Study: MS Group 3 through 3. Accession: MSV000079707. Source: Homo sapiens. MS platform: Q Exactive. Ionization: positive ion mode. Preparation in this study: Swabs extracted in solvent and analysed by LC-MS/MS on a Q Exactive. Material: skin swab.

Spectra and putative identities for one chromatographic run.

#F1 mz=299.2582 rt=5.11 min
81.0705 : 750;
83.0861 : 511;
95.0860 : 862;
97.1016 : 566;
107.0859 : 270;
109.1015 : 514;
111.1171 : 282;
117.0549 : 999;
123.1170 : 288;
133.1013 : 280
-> The ion is C18H35O3+. Likely class: Fatty Acyls.
Fragment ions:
- 133.1013 C10H13+
- 123.1170 C9H15+
- 117.0549 C5H9O3+
- 111.1171 C8H15+
- 109.1015 C8H13+
- 107.0859 C8H11+
- 97.1016 C7H13+
- 95.0860 C7H11+
- 83.0861 C6H11+
- 81.0705 C6H9+

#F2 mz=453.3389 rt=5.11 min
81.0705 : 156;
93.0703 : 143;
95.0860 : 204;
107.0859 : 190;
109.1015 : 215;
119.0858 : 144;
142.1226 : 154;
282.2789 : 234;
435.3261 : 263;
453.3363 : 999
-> The ion is C30H45O3+.
Fragment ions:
- 453.3363 C30H45O3+ (precursor)
- 435.3261 C30H43O2+ (loss of H2O)
- 119.0858 C9H11+
- 109.1015 C8H13+
- 107.0859 C8H11+
- 95.0860 C7H11+
- 93.0703 C7H9+
- 81.0705 C6H9+

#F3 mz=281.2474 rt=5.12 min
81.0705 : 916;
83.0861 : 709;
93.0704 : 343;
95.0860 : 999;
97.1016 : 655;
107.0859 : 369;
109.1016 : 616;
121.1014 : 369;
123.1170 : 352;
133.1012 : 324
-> The ion is C18H33O2+. Likely class: Fatty Acyls.
Fragment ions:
- 133.1012 C10H13+
- 123.1170 C9H15+
- 109.1016 C8H13+
- 107.0859 C8H11+
- 97.1016 C7H13+
- 95.0860 C7H11+
- 93.0704 C7H9+
- 83.0861 C6H11+
- 81.0705 C6H9+

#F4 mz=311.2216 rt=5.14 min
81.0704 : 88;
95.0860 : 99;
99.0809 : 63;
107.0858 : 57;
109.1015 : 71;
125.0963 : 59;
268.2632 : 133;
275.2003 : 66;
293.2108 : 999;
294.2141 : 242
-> Level 3: related to FA 18:2;O, with +O -H2 (+13.9793 Da). That gives C18H30O4 ([M+H]+). The scaffold is a hypothesis.
Fragment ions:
- 293.2108 C18H29O3+ (loss of H2O)
- 275.2003 C18H27O2+ (loss of 2 H2O)
- 109.1015 C8H13+
- 107.0858 C8H11+
- 99.0809 C6H11O+
- 95.0860 C7H11+
- 81.0704 C6H9+

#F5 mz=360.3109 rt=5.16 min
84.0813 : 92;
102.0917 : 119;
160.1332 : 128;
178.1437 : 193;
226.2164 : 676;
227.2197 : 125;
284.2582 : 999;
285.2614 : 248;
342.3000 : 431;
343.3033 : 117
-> Ion C20H42NO4+, likely [M+H]+ of C20H41NO4; structure open. Likely class: Fatty Acyls.
Fragment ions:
- 342.3000 C20H40NO3+ (loss of H2O)
- 284.2582 C17H34NO2+ (loss of C3H8O2)
- 226.2164 C14H28NO+
- 178.1437 C8H20NO3+
- 160.1332 C8H18NO2+
- 102.0917 C5H12NO+
- 84.0813 C5H10N+

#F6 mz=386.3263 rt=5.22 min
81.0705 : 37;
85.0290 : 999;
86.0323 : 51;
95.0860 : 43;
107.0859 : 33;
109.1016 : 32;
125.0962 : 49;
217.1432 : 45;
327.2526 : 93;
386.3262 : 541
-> Lipid: CAR 15:0 (C22H43NO4, [M+H]+).
Fragment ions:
- 386.3262 C22H44NO4+ (precursor)
- 327.2526 C19H35O4+ (loss of C3H9N)
- 217.1432 C11H21O4+
- 95.0860 C7H11+
- 85.0290 C4H5O2+

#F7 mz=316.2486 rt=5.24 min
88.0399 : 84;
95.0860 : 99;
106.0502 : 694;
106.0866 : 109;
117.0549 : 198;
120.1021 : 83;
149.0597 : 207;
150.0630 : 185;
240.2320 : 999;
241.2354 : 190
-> The ion is C17H34NO4+.
Fragment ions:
- 240.2320 C15H30NO+ (loss of C2H4O3)
- 149.0597 C9H9O2+
- 120.1021 C5H14NO2+
- 117.0549 C5H9O3+
- 106.0866 C4H12NO2+
- 106.0502 C3H8NO3+
- 95.0860 C7H11+
- 88.0399 C3H6NO2+

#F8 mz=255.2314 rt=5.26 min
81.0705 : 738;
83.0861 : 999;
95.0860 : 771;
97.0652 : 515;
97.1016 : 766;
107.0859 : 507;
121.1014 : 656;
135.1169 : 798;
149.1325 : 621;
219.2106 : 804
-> The ion is C16H31O2+. Likely class: Fatty Acyls.
Fragment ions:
- 219.2106 C16H27+ (loss of 2 H2O)
- 135.1169 C10H15+
- 107.0859 C8H11+
- 97.1016 C7H13+
- 97.0652 C6H9O+
- 95.0860 C7H11+
- 83.0861 C6H11+
- 81.0705 C6H9+

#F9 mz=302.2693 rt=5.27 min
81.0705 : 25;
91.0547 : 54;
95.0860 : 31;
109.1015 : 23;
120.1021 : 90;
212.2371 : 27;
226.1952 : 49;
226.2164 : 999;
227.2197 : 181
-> Ion C17H36NO3+, likely [M+H]+ of C17H35NO3; structure open. Likely class: Fatty Acyls.
Fragment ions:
- 226.2164 C14H28NO+ (loss of C3H8O2)
- 120.1021 C5H14NO2+
- 91.0547 C7H7+

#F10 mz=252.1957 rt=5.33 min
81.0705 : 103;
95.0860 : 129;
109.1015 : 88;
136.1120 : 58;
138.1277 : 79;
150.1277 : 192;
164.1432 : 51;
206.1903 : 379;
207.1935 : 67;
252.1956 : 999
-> The ion is C15H26NO2+.
Fragment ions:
- 252.1956 C15H26NO2+ (precursor)
- 206.1903 C14H24N+ (loss of CH2O2)
- 164.1432 C11H18N+ (loss of C4H8O2)
- 150.1277 C10H16N+
- 138.1277 C9H16N+
- 136.1120 C9H14N+
- 109.1015 C8H13+
- 95.0860 C7H11+
- 81.0705 C6H9+

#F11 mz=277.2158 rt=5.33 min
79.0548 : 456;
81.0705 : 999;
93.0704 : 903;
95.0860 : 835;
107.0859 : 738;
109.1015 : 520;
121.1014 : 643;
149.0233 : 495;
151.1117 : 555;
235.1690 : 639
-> Not annotated.

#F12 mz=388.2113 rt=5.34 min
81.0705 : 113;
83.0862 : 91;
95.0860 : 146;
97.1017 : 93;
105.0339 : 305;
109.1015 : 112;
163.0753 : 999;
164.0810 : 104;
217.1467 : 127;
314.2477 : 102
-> The ion is C22H30NO5+.
Fragment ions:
- 217.1467 C14H19NO+•
- 163.0753 C10H11O2+
- 109.1015 C8H13+
- 105.0339 C7H5O+
- 97.1017 C7H13+
- 95.0860 C7H11+
- 83.0862 C6H11+
- 81.0705 C6H9+

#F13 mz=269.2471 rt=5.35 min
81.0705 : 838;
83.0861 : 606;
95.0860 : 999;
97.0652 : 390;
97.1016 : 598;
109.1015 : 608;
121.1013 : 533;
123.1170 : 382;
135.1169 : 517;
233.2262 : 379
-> Ion C17H33O2+, likely [M+H]+ of C17H32O2; structure open.
Fragment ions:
- 233.2262 C17H29+ (loss of 2 H2O)
- 135.1169 C10H15+
- 123.1170 C9H15+
- 109.1015 C8H13+
- 97.1016 C7H13+
- 97.0652 C6H9O+
- 95.0860 C7H11+
- 83.0861 C6H11+
- 81.0705 C6H9+

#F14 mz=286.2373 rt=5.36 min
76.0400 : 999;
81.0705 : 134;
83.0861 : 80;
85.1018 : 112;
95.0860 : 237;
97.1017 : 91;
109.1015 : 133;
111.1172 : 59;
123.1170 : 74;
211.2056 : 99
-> Tentative: Gly-C14:0 (C16H31NO3, [M+H]+), CCCCCCCCCCCCCC(=O)NCC(=O)O, or a close isomer. The spectrum does not place double bonds or branches. Belongs to Organic acids and derivatives > Carboxylic acids and derivatives.
Fragment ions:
- 211.2056 C14H27O+ (loss of C2H5NO2)
- 123.1170 C9H15+
- 109.1015 C8H13+
- 97.1017 C7H13+
- 95.0860 C7H11+
- 85.1018 C6H13+
- 81.0705 C6H9+
- 76.0400 C2H6NO2+

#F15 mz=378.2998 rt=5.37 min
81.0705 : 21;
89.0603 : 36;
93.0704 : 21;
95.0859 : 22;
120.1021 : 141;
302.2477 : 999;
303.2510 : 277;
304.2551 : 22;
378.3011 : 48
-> The ion is C23H40NO3+.
Fragment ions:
- 378.3011 C23H40NO3+ (precursor)
- 302.2477 C20H32NO+ (loss of C3H8O2)
- 120.1021 C5H14NO2+

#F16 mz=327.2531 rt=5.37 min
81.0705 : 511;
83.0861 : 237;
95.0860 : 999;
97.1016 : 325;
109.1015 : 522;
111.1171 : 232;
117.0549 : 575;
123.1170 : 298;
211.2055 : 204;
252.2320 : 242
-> The ion is C19H35O4+.
Fragment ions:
- 211.2055 C14H27O+
- 123.1170 C9H15+
- 117.0549 C5H9O3+
- 111.1171 C8H15+
- 109.1015 C8H13+
- 97.1016 C7H13+
- 95.0860 C7H11+
- 83.0861 C6H11+
- 81.0705 C6H9+

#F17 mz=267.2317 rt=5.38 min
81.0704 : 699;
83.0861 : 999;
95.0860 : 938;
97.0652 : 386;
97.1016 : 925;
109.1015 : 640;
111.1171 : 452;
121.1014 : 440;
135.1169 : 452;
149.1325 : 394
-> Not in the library, but it fragments like Lactobacillic acid (CCCCCCC1CC1CCCCCCCCCC(=O)O) offset by -30.0470 = -C2H6. Likely C17H30O2, observed as [M+H]+. The scaffold is a hypothesis.
Fragment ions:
- 149.1325 C11H17+
- 135.1169 C10H15+
- 111.1171 C8H15+
- 109.1015 C8H13+
- 97.1016 C7H13+
- 97.0652 C6H9O+
- 95.0860 C7H11+
- 83.0861 C6H11+
- 81.0704 C6H9+

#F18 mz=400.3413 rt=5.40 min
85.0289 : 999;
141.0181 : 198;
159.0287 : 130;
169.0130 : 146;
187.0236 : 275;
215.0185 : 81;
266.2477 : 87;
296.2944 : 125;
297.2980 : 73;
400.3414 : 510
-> acylcarnitine; CAR 16:0; C23H45NO4; [M+H]+.
Fragment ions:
- 400.3414 C23H46NO4+ (precursor)
- 296.2944 C19H38NO+
- 266.2477 C17H32NO+
- 85.0289 C4H5O2+

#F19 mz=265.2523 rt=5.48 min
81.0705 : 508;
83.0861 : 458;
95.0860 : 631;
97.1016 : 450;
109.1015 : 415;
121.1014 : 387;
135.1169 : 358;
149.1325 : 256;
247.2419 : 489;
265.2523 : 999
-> The ion is C18H33O+.
Fragment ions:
- 265.2523 C18H33O+ (precursor)
- 247.2419 C18H31+ (loss of H2O)
- 149.1325 C11H17+
- 135.1169 C10H15+
- 109.1015 C8H13+
- 97.1016 C7H13+
- 95.0860 C7H11+
- 83.0861 C6H11+
- 81.0705 C6H9+

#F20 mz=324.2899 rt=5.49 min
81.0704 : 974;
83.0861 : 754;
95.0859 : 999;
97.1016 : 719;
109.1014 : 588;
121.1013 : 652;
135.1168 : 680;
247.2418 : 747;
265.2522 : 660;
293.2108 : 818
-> The ion is C20H38NO2+.
Fragment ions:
- 265.2522 C18H33O+ (loss of C2H5NO)
- 247.2418 C18H31+ (loss of C2H7NO2)
- 135.1168 C10H15+
- 109.1014 C8H13+
- 97.1016 C7H13+
- 95.0859 C7H11+
- 83.0861 C6H11+
- 81.0704 C6H9+

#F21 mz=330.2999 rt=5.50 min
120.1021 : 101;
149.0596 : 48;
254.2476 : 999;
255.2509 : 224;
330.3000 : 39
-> Ion C19H40NO3+, likely [M+H]+ of C19H39NO3; structure open. Likely class: Fatty Acyls.
Fragment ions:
- 330.3000 C19H40NO3+ (precursor)
- 254.2476 C16H32NO+ (loss of C3H8O2)
- 120.1021 C5H14NO2+

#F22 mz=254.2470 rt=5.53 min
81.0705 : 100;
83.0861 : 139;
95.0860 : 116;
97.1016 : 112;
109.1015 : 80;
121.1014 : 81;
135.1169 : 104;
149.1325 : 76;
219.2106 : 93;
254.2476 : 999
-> The ion is C16H32NO+.
Fragment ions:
- 254.2476 C16H32NO+ (precursor)
- 219.2106 C16H27+ (loss of H2O + NH3)
- 135.1169 C10H15+
- 109.1015 C8H13+
- 97.1016 C7H13+
- 95.0860 C7H11+
- 83.0861 C6H11+
- 81.0705 C6H9+

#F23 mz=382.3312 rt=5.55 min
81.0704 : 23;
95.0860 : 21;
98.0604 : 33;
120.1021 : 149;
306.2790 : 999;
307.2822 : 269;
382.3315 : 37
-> Ion C23H44NO3+, likely [M+H]+ of C23H43NO3; structure open. Likely class: Fatty Acyls.
Fragment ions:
- 382.3315 C23H44NO3+ (precursor)
- 306.2790 C20H36NO+ (loss of C3H8O2)
- 120.1021 C5H14NO2+
Chance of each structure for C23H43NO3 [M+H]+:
- CCCCCC=CCC=CCCCCCCCC(=O)NCCOCCOC (in silico): 21%
- none of these: 79%

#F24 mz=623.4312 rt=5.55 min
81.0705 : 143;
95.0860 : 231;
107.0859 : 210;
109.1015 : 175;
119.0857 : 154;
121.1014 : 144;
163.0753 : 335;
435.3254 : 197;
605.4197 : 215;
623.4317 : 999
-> The ion is C39H59O6+.
Fragment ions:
- 623.4317 C39H59O6+ (precursor)
- 605.4197 C39H57O5+ (loss of H2O)
- 435.3254 C30H43O2+
- 163.0753 C10H11O2+
- 119.0857 C9H11+
- 109.1015 C8H13+
- 107.0859 C8H11+
- 95.0860 C7H11+
- 81.0705 C6H9+

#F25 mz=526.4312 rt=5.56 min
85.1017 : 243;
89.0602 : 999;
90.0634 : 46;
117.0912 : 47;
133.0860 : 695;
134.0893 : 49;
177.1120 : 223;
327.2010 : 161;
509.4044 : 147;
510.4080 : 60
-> Ion C27H60NO8+, likely [M+NH4]+ of C27H56O8; structure open. Likely class: Organooxygen compounds.
Fragment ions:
- 509.4044 C27H57O8+ (loss of NH3)
- 327.2010 C14H31O8+
- 117.0912 C6H13O2+
- 85.1017 C6H13+
Chance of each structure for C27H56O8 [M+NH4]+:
- CCCCCCCCCCCCCOCCOCCOCCOCCOCCOCCOCCO: 19%
- CCCCCCCCCCCC(C)OCCOCCOCCOCCOCCOCCOCCO (in silico): 10%
- none of these: 71%

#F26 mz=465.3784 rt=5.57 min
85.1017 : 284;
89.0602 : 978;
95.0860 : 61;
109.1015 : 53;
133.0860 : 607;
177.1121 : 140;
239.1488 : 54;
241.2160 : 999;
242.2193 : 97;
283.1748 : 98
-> Ion C25H53O7+, likely [M+H]+ of C25H52O7; structure open. Likely class: Organooxygen compounds.
Fragment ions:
- 283.1748 C12H27O7+
- 241.2160 C15H29O2+
- 239.1488 C10H23O6+
- 109.1015 C8H13+
- 95.0860 C7H11+
- 85.1017 C6H13+
Chance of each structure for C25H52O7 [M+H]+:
- CCCCCCCCCCCCCOCCOCCOCCOCCOCCOCCO: 30%
- CC(C)CCCCCCCCCCOCCOCCOCCOCCOCCOCCO: 5%
- none of these: 65%

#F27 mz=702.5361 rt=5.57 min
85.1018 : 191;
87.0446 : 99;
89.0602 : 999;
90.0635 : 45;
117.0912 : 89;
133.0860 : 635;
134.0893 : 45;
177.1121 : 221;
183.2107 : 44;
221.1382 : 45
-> Ion C35H76NO12+, likely [M+NH4]+ of C35H72O12; structure open. Likely class: Organooxygen compounds.
Fragment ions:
- 221.1382 C10H21O5+
- 183.2107 C13H27+
- 177.1121 C8H17O4+
- 133.0860 C6H13O3+
- 117.0912 C6H13O2+
- 89.0602 C4H9O2+
- 87.0446 C4H7O2+
- 85.1018 C6H13+
Chance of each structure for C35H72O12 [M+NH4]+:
- CCCCCCCCCCCCCOCCOCCOCCOCCOCCOCCOCCOCCOCCOCCOCCO: 30%
- CC(C)CCCCCCCCCCOCCOCCOCCOCCOCCOCCOCCOCCOCCOCCOCCO: 8%
- none of these: 62%

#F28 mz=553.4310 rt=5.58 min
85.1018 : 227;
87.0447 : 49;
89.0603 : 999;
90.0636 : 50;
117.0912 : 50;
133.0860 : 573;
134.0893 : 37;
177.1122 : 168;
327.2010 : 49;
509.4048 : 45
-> Ion C29H61O9+, likely [M+H]+ of C29H60O9; structure open. Likely class: Organooxygen compounds.
Fragment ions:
- 509.4048 C27H57O8+ (loss of C2H4O)
- 327.2010 C14H31O8+
- 177.1122 C8H17O4+
- 133.0860 C6H13O3+
- 117.0912 C6H13O2+
- 89.0603 C4H9O2+
- 87.0447 C4H7O2+
- 85.1018 C6H13+
Chance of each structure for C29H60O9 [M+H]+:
- CCCCCCCCCCCCCOCCOCCOCCOCCOCCOCCOCCOCCO: 36%
- CC(C)CCCCCCCCCCOCCOCCOCCOCCOCCOCCOCCOCCO: 5%
- none of these: 59%

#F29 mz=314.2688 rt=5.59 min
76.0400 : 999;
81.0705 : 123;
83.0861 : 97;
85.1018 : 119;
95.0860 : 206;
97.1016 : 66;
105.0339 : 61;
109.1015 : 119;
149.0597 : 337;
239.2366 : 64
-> [M+H]+, C18H35NO3, CCCCCCCCCCCCCCCC(=O)NCC(=O)O, N-palmitoylglycine [level 2] The spectrum does not place double bonds or branches. Belongs to Carboxylic acids and derivatives.
Fragment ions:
- 239.2366 C16H31O+ (loss of C2H5NO2)
- 109.1015 C8H13+
- 97.1016 C7H13+
- 95.0860 C7H11+
- 85.1018 C6H13+
- 83.0861 C6H11+
- 81.0705 C6H9+
- 76.0400 C2H6NO2+

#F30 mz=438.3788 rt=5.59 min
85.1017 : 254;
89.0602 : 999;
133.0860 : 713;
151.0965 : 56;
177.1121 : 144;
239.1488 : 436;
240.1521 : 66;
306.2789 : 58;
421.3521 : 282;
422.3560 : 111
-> Ion C23H52NO6+, likely [M+NH4]+ of C23H48O6; structure open. Likely class: Organooxygen compounds.
Fragment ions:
- 421.3521 C23H49O6+ (loss of NH3)
- 306.2789 C20H36NO+
- 239.1488 C10H23O6+
- 151.0965 C6H15O4+
- 85.1017 C6H13+
Chance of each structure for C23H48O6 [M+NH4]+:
- 2-[2-[2-[2-(2-tridecoxyethoxy)ethoxy]ethoxy]ethoxy]ethanol, CCCCCCCCCCCCCOCCOCCOCCOCCOCCO: 30%
- none of these: 70%
